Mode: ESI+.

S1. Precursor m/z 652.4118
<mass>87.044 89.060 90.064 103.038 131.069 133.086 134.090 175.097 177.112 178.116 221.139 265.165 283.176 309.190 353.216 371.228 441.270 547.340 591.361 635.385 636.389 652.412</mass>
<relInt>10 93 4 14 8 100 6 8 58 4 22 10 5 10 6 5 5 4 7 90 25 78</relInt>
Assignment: C28H58O15, [M+NH4]+: HO-PEG14-OH or an isomer (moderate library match). OCCOCCOCCOCCOCCOCCOCCOCCOCCOCCOCCOCCOCCOCCO. It comes off at 2.6 min.
Peak assignments: m/z 652.412 C28H62NO15+ (precursor); m/z 635.385 C28H59O15+ (NH3 lost); m/z 221.139 C10H21O5+; m/z 177.112 C8H17O4+; m/z 175.097 C8H15O4+; m/z 133.086 C6H13O3+; m/z 89.060 C4H9O2+; m/z 87.044 C4H7O2+

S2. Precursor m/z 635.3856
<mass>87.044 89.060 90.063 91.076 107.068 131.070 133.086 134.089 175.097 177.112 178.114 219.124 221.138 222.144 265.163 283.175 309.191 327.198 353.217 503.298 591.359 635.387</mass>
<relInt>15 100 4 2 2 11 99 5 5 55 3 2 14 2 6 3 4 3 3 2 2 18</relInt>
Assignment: The ion is C28H59O15+. Likely class: Organooxygen compounds. Co-elutes with S1, which gives this ion as a fragment: possibly formed in the source. It comes off at 2.7 min.
Peak assignments: m/z 635.387 C28H59O15+ (precursor); m/z 221.138 C10H21O5+; m/z 177.112 C8H17O4+; m/z 175.097 C8H15O4+; m/z 133.086 C6H13O3+; m/z 131.070 C6H11O3+; m/z 89.060 C4H9O2+; m/z 87.044 C4H7O2+

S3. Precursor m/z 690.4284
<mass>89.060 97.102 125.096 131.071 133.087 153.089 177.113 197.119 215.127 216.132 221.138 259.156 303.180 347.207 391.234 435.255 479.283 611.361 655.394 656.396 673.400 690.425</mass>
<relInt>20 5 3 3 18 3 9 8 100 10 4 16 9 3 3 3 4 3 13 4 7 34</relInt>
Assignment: Likely formula C31H60O15 ([M+NH4]+, ion C31H64NO15+). It comes off at 3.0 min.
Candidates for C31H60O15 [M+NH4]+, with the chance of each: 19% O=C(O)CCCCCCCC(=O)OCCOCCOCCOCCOCCOCCOCCOCCOCCOCCOCCO (in silico); 81% other
Peak assignments: m/z 690.425 C31H64NO15+ (precursor); m/z 673.400 C31H61O15+ (NH3 lost); m/z 303.180 C15H27O6+; m/z 215.127 C11H19O4+; m/z 177.113 C8H17O4+; m/z 133.087 C6H13O3+; m/z 89.060 C4H9O2+

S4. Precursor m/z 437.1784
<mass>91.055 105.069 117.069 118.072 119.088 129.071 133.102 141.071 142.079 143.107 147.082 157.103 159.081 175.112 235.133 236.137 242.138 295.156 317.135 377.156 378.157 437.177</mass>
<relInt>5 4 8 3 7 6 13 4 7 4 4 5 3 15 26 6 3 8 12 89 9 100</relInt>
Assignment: Likely formula C20H30O9 ([M+Na]+, ion C20H30NaO9+). Likely class: Carboxylic acids and derivatives. It comes off at 3.1 min.
Candidates for C20H30O9 [M+Na]+, with the chance of each: 11% C=C(CCOC(C)=O)CC1CC(OC(C)=O)C(OC(C)=O)C(CCOC(C)=O)O1; 9% CC(=O)OC(C)CC(CC(CC1CC2CC(CC(=O)O2)O1)OC(C)=O)OC(C)=O (in silico); 5% CC(=O)OC(C)CC(CC(CC1CC(OC(C)=O)C=CO1)OC(C)=O)OC(C)=O (in silico); 4% C=CC(CC(COC(C)=O)OC(C)=O)OC(C=C)CC(COC(C)=O)OC(C)=O; 71% other
Peak assignments: m/z 437.177 C20H30NaO9+ (precursor); m/z 377.156 C18H26NaO7+ (C2H4O2 lost); m/z 317.135 C16H22NaO5+; m/z 235.133 C14H19O3+; m/z 175.112 C12H15O+; m/z 147.082 C10H11O+; m/z 143.107 C8H15O2+; m/z 141.071 C11H9+; m/z 133.102 C10H13+; m/z 129.071 C10H9+; m/z 117.069 C9H9+; m/z 91.055 C7H7+

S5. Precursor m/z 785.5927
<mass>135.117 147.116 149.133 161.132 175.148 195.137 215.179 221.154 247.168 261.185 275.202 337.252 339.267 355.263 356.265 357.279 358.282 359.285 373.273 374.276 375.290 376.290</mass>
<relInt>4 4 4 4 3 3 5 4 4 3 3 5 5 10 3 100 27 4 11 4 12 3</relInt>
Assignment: The ion is C48H81O8+. Likely class: Steroids and steroid derivatives. It comes off at 4.1 min.
Candidates for C24H40O4 [2M+H]+, with the chance of each: 30% Deoxycholic acid, CC(CCC(=O)O)C1CCC2C3CCC4CC(O)CCC4(C)C3CC(O)C12C; 13% ChenoDeoxyCholic acid, CC(CCC(=O)O)C1CCC2C3C(O)CC4CC(O)CCC4(C)C3CCC12C; 5% Hyodeoxycholic acid, CC(CCC(=O)O)C1CCC2C3CC(O)C4CC(O)CCC4(C)C3CCC12C; 4% CC(CCC(=O)O)C1CCC2C3CCC4CC(O)CCC4(C)C3C(O)CC12C; 3% 1beta,3alpha-Dihydroxy-5beta-cholan-24-oic Acid, CC(CCC(=O)O)C1CCC2C3CCC4CC(O)CC(O)C4(C)C3CCC12C; 45% other
Peak assignments: m/z 375.290 C24H39O3+; m/z 373.273 C24H37O3+; m/z 357.279 C24H37O2+; m/z 355.263 C24H35O2+; m/z 337.252 C24H33O+; m/z 215.179 C16H23+; m/z 161.132 C12H17+; m/z 147.116 C11H15+; m/z 135.117 C10H15+

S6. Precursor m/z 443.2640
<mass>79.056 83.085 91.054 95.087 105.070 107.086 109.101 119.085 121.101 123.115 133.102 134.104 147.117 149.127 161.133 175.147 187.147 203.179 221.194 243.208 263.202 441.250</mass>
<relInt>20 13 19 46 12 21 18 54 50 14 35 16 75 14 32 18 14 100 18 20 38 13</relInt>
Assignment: Likely formula C23H38O8 ([M+H]+, ion C23H39O8+). It comes off at 4.4 min.
Peak assignments: m/z 263.202 C17H27O2+; m/z 203.179 C15H23+; m/z 161.133 C12H17+; m/z 147.117 C11H15+; m/z 133.102 C10H13+; m/z 121.101 C9H13+; m/z 119.085 C9H11+; m/z 109.101 C8H13+; m/z 107.086 C8H11+; m/z 105.070 C8H9+; m/z 91.054 C7H7+; m/z 83.085 C6H11+

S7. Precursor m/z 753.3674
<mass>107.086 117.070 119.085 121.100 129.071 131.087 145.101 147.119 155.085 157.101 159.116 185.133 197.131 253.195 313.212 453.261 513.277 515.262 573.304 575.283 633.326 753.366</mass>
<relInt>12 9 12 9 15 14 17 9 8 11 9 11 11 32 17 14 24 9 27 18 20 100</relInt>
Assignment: Best formula C41H46F2N8O4 as [M+H]+; not identified further. It comes off at 4.4 min.
Peak assignments: m/z 753.366 C41H47F2N8O4+ (precursor); m/z 159.116 C12H15+; m/z 145.101 C11H13+; m/z 119.085 C9H11+; m/z 107.086 C8H11+

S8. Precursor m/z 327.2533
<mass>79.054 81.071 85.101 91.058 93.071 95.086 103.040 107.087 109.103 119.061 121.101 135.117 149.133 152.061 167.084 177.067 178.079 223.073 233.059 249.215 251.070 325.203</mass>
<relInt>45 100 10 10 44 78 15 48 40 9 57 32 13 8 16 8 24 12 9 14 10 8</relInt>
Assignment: The ion is C19H35O4+. Another ion of the same compound would help confirm this. It comes off at 4.6 min.
Peak assignments: m/z 149.133 C11H17+; m/z 135.117 C10H15+; m/z 121.101 C9H13+; m/z 95.086 C7H11+; m/z 93.071 C7H9+; m/z 85.101 C6H13+; m/z 81.071 C6H9+; m/z 79.054 C6H7+

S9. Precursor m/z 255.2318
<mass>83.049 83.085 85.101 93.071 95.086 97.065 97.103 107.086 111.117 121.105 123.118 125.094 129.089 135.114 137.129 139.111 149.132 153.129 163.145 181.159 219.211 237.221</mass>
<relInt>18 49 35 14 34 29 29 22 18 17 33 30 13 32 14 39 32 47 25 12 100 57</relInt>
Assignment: The ion is C16H31O2+. It comes off at 4.6 min.
Peak assignments: m/z 237.221 C16H29O+ (H2O lost); m/z 219.211 C16H27+ (2 H2O lost); m/z 181.159 C12H21O+ (C4H10O lost); m/z 139.111 C9H15O+; m/z 123.118 C9H15+; m/z 111.117 C8H15+; m/z 107.086 C8H11+; m/z 97.065 C6H9O+; m/z 95.086 C7H11+; m/z 93.071 C7H9+; m/z 85.101 C6H13+; m/z 83.085 C6H11+; m/z 83.049 C5H7O+

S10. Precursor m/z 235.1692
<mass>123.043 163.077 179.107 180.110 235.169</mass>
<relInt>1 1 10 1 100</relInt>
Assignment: [M+H]+ of C15H22O2: 3,5-Ditert-butyl-4-hydroxybenzaldehyde, CC(C)(C)c1cc(C=O)cc(C(C)(C)C)c1O. It comes off at 4.8 min.
Candidates for C15H22O2 [M+H]+, with the chance of each: 91% 3,5-Ditert-butyl-4-hydroxybenzaldehyde, CC(C)(C)c1cc(C=O)cc(C(C)(C)C)c1O; 5% 3,5-Di-tert-butylsalicylaldehyde, CC(C)(C)c1cc(C=O)c(O)c(C(C)(C)C)c1; 4% other
Peak assignments: m/z 235.169 C15H23O2+ (precursor); m/z 179.107 C11H15O2+ (piece *c1cc(C=O)cc(C(C)(C)C)c1O)

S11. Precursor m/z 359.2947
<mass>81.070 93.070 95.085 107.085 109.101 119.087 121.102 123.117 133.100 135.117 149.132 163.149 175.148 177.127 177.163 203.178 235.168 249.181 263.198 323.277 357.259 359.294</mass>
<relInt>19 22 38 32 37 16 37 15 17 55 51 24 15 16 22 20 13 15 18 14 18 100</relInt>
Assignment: The ion is C24H39O2+. Likely class: Steroids and steroid derivatives. It comes off at 5.1 min.
Peak assignments: m/z 359.294 C24H39O2+ (precursor); m/z 177.127 C12H17O+; m/z 175.148 C13H19+; m/z 163.149 C12H19+; m/z 149.132 C11H17+; m/z 135.117 C10H15+; m/z 123.117 C9H15+; m/z 121.102 C9H13+; m/z 109.101 C8H13+; m/z 107.085 C8H11+; m/z 95.085 C7H11+; m/z 93.070 C7H9+; m/z 81.070 C6H9+

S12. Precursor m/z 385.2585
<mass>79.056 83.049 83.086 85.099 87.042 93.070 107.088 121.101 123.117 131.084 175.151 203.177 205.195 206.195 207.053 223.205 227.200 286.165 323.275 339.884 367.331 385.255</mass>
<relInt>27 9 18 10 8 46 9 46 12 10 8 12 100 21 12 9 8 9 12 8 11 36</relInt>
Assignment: The ion is C21H37O6+. It comes off at 5.2 min.
Peak assignments: m/z 385.255 C21H37O6+ (precursor); m/z 227.200 C14H27O2+; m/z 223.205 C15H27O+; m/z 205.195 C15H25+; m/z 123.117 C9H15+; m/z 121.101 C9H13+; m/z 93.070 C7H9+; m/z 83.086 C6H11+; m/z 83.049 C5H7O+

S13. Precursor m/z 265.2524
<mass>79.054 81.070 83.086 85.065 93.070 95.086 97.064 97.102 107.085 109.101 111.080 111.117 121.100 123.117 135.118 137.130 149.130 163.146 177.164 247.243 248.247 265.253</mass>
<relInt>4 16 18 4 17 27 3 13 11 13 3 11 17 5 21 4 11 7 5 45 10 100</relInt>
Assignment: The ion is C18H33O+. Likely class: Fatty Acyls. It comes off at 5.3 min.
Peak assignments: m/z 265.253 C18H33O+ (precursor); m/z 247.243 C18H31+ (H2O lost); m/z 177.164 C13H21+ (C5H12O lost); m/z 135.118 C10H15+; m/z 123.117 C9H15+; m/z 111.117 C8H15+; m/z 111.080 C7H11O+; m/z 109.101 C8H13+; m/z 107.085 C8H11+; m/z 97.102 C7H13+; m/z 97.064 C6H9O+; m/z 95.086 C7H11+; m/z 93.070 C7H9+; m/z 85.065 C5H9O+; m/z 83.086 C6H11+; m/z 81.070 C6H9+; m/z 79.054 C6H7+

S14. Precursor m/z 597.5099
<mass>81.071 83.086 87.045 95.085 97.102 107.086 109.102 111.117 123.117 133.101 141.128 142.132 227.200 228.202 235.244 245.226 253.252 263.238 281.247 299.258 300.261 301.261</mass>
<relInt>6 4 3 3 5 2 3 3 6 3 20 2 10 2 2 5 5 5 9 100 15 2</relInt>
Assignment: The ion is C36H69O6+. Likely class: Fatty Acyls. It comes off at 5.5 min.
Peak assignments: m/z 299.258 C18H35O3+; m/z 281.247 C18H33O2+; m/z 263.238 C18H31O+; m/z 253.252 C17H33O+; m/z 245.226 C18H29+; m/z 227.200 C14H27O2+; m/z 141.128 C9H17O+; m/z 123.117 C9H15+; m/z 97.102 C7H13+; m/z 81.071 C6H9+

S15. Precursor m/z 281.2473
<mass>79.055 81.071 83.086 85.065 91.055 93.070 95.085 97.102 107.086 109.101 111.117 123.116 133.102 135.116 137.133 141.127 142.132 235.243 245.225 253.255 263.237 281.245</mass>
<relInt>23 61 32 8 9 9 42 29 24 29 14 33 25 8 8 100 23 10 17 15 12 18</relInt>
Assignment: The ion is C18H33O2+. It comes off at 5.5 min.
Peak assignments: m/z 281.245 C18H33O2+ (precursor); m/z 263.237 C18H31O+ (H2O lost); m/z 235.243 C17H31+ (CH2O2 lost); m/z 141.127 C9H17O+; m/z 137.133 C10H17+; m/z 135.116 C10H15+; m/z 111.117 C8H15+; m/z 109.101 C8H13+; m/z 107.086 C8H11+; m/z 97.102 C7H13+; m/z 95.085 C7H11+; m/z 93.070 C7H9+; m/z 91.055 C7H7+; m/z 85.065 C5H9O+; m/z 83.086 C6H11+; m/z 81.071 C6H9+; m/z 79.055 C6H7+

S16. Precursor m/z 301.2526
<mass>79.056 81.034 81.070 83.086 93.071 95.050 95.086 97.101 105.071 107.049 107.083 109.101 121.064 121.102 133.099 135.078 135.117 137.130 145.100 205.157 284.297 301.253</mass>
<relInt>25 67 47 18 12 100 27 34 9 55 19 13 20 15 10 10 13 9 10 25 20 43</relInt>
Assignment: The ion is C21H33O+. It comes off at 6.0 min.
Candidates, with the chance of each: 44% 2-[(1E,8Z,11Z)-heptadeca-1,8,11-trienyl]furan, CCCCCC=CCC=CCCCCCC=Cc1ccco1 as [M+H]+; 9% 1,4-Epoxy-16-hydroxyheneicos-1,3,12,14-tetraene, CCCCCC(O)C=CC=CCCCCCCCc1ccco1 as [M+H-H2O]+; 47% other
Peak assignments: m/z 301.253 C21H33O+ (precursor); m/z 135.117 C10H15+; m/z 121.064 C8H9O+; m/z 109.101 C8H13+; m/z 107.049 C7H7O+; m/z 105.071 C8H9+; m/z 97.101 C7H13+; m/z 95.086 C7H11+; m/z 95.050 C6H7O+; m/z 93.071 C7H9+; m/z 83.086 C6H11+; m/z 81.070 C6H9+; m/z 81.034 C5H5O+

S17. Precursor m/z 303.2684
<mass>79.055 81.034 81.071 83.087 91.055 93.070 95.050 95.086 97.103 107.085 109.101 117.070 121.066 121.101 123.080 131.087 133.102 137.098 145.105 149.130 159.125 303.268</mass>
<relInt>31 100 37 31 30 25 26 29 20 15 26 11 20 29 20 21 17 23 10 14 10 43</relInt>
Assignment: The ion is C21H35O+. It comes off at 6.3 min.
Candidates for C21H34O [M+H]+, with the chance of each: 11% 2-[(8Z,11Z)-heptadeca-8,11-dienyl]furan, CCCCCC=CCC=CCCCCCCCc1ccco1; 89% other
Peak assignments: m/z 303.268 C21H35O+ (precursor); m/z 133.102 C10H13+; m/z 123.080 C8H11O+; m/z 121.101 C9H13+; m/z 117.070 C9H9+; m/z 109.101 C8H13+; m/z 107.085 C8H11+; m/z 95.086 C7H11+; m/z 93.070 C7H9+; m/z 91.055 C7H7+; m/z 81.034 C5H5O+; m/z 79.055 C6H7+

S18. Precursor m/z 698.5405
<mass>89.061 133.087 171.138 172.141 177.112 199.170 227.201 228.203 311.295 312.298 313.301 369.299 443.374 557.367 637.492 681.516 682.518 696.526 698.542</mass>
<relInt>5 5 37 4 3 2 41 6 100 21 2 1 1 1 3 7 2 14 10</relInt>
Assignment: Likely formula C36H72O11 ([M+NH4]+, ion C36H76NO11+). Likely class: Fatty Acyls. It comes off at 7.0 min.
Candidates for C36H72O11 [M+NH4]+, with the chance of each: 48% CCCCCCCCCCCCCCCCCC(=O)OCCOCCOCCOCCOCCOCCOCCOCCOCCO; 52% other
Peak assignments: m/z 698.542 C36H76NO11+ (precursor); m/z 681.516 C36H73O11+ (NH3 lost); m/z 311.295 C20H39O2+; m/z 227.201 C14H27O2+; m/z 171.138 C10H19O2+; m/z 133.087 C6H13O3+; m/z 89.061 C4H9O2+

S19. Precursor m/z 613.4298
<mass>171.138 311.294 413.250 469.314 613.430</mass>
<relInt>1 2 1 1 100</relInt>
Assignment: Likely formula C32H62O9 ([M+Na]+, ion C32H62NaO9+). It comes off at 7.2 min.
Candidates for C32H62O9 [M+Na]+, with the chance of each: 45% CCCCCCCCCCCC(=O)OCCOCCOCCOCCOCCOCCOC(=O)CCCCCCC; 25% CCCCCCCCCCCC(=O)OCCOCCOCCOCCOCCOCCOC(=O)C(CC)CCCC; 30% other
Peak assignments: m/z 613.430 C32H62NaO9+ (precursor); m/z 469.314 C24H46NaO7+; m/z 413.250 C20H38NaO7+; m/z 311.294 C20H39O2+; m/z 171.138 C10H19O2+

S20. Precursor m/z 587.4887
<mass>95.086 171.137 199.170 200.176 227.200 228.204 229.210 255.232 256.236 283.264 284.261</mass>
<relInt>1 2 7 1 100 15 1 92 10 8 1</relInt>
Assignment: Best ion formula, uncertain: C34H67O7+. It comes off at 8.9 min.
Peak assignments: m/z 283.264 C18H35O2+; m/z 255.232 C16H31O2+; m/z 227.200 C14H27O2+; m/z 199.170 C12H23O2+

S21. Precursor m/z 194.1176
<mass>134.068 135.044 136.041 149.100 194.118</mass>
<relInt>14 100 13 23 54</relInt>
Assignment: The ion is C11H16NO2+. It comes off at 12.2 min.
Peak assignments: m/z 194.118 C11H16NO2+ (precursor); m/z 135.044 C8H7O2+ (C3H9N lost)

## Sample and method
Source: Homo sapiens
Acquired on: maXis
Preparation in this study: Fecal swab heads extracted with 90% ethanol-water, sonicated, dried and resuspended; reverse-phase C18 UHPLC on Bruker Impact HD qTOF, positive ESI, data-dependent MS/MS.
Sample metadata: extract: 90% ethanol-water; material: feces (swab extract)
Study: AMG Veg 500 09222016
Keywords: fecal, American Gut, plant eaters
